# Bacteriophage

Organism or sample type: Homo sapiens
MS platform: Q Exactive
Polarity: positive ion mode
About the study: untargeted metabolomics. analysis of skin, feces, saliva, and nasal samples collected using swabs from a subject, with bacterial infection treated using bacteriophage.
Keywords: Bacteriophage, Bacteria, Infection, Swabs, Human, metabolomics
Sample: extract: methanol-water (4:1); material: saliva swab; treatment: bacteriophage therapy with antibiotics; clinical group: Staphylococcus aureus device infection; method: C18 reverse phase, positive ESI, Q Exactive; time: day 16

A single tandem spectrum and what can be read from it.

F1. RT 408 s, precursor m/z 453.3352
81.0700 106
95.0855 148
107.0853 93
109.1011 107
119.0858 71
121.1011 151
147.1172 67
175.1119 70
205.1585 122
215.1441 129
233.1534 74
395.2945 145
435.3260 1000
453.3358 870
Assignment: Main product ions: 435.3260 C30H43O2+, 395.2945 C27H39O2+, 215.1441 C15H19O+, 205.1585 C14H21O+, 121.1011 C9H13+, 95.0855 C7H11+. Composition C30H45O3+; not identified further. Confidence 1.00.
